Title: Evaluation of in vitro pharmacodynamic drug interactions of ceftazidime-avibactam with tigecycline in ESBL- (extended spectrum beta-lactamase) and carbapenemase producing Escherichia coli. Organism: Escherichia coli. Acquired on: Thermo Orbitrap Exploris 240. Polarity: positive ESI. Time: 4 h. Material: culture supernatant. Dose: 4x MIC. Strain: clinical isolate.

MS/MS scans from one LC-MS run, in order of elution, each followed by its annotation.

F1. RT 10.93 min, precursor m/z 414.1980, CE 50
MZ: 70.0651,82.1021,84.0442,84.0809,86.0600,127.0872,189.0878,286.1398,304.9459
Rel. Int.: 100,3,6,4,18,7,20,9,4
ion: C4H8N+,-,C4H6NO+,C5H10N+,C4H8NO+,C6H11N2O+,C7H13N2O4+,C12H20N3O5+,-
Annotation: Likely formula C17H27N5O7 ([M+H]+, ion C17H28N5O7+). Confidence 0.94.

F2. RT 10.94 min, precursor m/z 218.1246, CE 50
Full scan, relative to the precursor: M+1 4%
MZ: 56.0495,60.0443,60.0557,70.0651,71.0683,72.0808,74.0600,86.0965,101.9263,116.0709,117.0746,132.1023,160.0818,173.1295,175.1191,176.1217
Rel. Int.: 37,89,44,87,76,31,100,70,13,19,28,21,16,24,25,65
ion: C3H6N+,C2H6NO+,-,C4H8N+,-,C4H10N+,C3H8NO+,C5H12N+,-,C5H10NO2+,-,-,-,-,C6H15N4O2+ loss of HNCO,-
Annotation: Likely formula C7H15N5O3 ([M+H]+, ion C7H16N5O3+). Class: Carboxylic acids and derivatives. Confidence 0.95.

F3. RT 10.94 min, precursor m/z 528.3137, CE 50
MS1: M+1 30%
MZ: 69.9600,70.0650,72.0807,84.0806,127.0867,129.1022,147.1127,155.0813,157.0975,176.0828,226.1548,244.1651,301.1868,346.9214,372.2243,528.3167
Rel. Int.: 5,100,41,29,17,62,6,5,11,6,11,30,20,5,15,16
ion: -,C4H8N+,C4H10N+,C5H10N+,C6H11N2O+,C6H13N2O+,C6H15N2O2+,C7H11N2O2+,C7H13N2O2+,-,C11H20N3O2+,C11H22N3O3+,C13H25N4O4+,-,C16H30N5O5+,C23H42N7O7+ (precursor)
Annotation: Likely formula C23H41N7O7 ([M+H]+, ion C23H42N7O7+). Class: Polypeptides. Confidence 0.99.

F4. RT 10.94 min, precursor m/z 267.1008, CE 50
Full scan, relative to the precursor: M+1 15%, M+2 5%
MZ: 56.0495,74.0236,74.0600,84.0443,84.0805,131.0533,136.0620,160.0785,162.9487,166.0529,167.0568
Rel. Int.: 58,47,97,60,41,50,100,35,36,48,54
ion: C3H6N+,C2H4NO2+,C3H8NO+,C4H6NO+,C5H10N+,C6H11OS+,C7H8N2O+•,C7H14NOS+,-,C5H12NO3S+,C8H9NO3+•
Annotation: Likely formula C9H18N2O5S ([M+H]+, ion C9H19N2O5S+). Class: Carboxylic acids and derivatives. Confidence 0.93.

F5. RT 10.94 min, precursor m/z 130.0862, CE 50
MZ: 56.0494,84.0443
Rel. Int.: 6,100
ion: C3H6N+ loss of C3H6O2,C4H6NO+ loss of C2H6O
Annotation: Likely formula C6H11NO2 ([M+H]+, ion C6H12NO2+). Confidence 0.90.
